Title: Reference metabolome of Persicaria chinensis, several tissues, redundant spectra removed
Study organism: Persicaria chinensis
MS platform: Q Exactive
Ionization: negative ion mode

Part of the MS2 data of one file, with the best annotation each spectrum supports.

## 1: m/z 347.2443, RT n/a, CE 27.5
	347.2439: I = 100 C18H35O6- precursor
	345.2283: I = 5
	329.2334: I = 5 C18H33O5- (H2O lost)
	311.2234: I = 1 C18H31O4- (2 H2O lost)
	215.1288: I = 2 C11H19O4- (C7H16O2 lost)
	185.1186: I = 3 C10H17O3- (C8H18O3 lost)
	169.1234: I = 1 C10H17O2- (C8H18O4 lost)
	157.1239: I = 2 C9H17O2- (C9H18O4 lost)
	151.0766: I = 1 C9H11O2- (C9H24O4 lost)
	139.1130: I = 1 C9H15O-
	123.0817: I = 1 C8H11O-
	96.9602: I = 1
	59.0139: I = 1 C2H3O2-
	58.0058: I = 1
Assignment: Ion C18H35O6-, likely [M-H]- of C18H36O6; structure open. Class: Fatty Acyls.
Chance of each structure for C18H36O6 [M-H]-: 9,10,12,13-Tetrahydroxyoctadecanoic acid, CCCCCC(O)C(O)CC(O)C(O)CCCCCCCC(=O)O 0.29; Tetrasclerol E, CCCC(O)C(O)CCC(O)C(O)CCCCCCCCC(=O)O 0.18; 9,10,11,12-tetrahydroxyoctadecanoic acid, CCCCCCC(O)C(O)C(O)C(O)CCCCCCCC(=O)O 0.04; none of these 0.49

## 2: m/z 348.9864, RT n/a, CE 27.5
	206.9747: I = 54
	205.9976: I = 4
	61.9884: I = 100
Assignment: No annotation.

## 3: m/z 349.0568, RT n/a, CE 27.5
	349.0569: I = 11 C16H13O9- precursor
	317.0306: I = 5 C15H9O8- (CH4O lost)
	197.0457: I = 47 C9H9O5- (C7H4O4 lost)
	166.0230: I = 4
	165.0195: I = 100 C8H5O4- (C8H8O5 lost)
	151.0039: I = 11
	137.0246: I = 41 C7H5O3-
	123.0090: I = 12
	121.0297: I = 10 C7H5O2-
	97.0296: I = 12 C5H5O2-
Assignment: Ion C16H13O9-, likely [M-H]- of C16H14O9; structure open.

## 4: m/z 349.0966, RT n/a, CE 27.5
	349.0967: I = 9 C14H21O8S- precursor
	96.9602: I = 100 HO4S-
Assignment: Ion C14H21O8S-, likely [M-H]- of C14H22O8S; structure open.

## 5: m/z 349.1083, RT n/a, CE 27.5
	349.1063: I = 11 C21H17O5- precursor
	307.0977: I = 16 C19H15O4- (C2H2O lost)
	305.1187: I = 23 C20H17O3- (CO2 lost)
	237.0921: I = 18 C16H13O2- (C5H4O3 lost)
	203.0715: I = 5 C12H11O3- (C9H6O2 lost)
	185.0609: I = 21 C12H9O2- (C9H8O3 lost)
	159.0816: I = 14 C11H11O- (C10H6O4 lost)
	157.0660: I = 5 C11H9O- (C10H8O4 lost)
	145.0297: I = 42 C9H5O2-
	143.0504: I = 12 C10H7O-
	119.0504: I = 100 C8H7O-
	117.0348: I = 15 C8H5O-
	96.9602: I = 53
	93.0347: I = 10 C6H5O-
Assignment: Ion C21H17O5-, likely [M-H]- of C21H18O5; structure open.
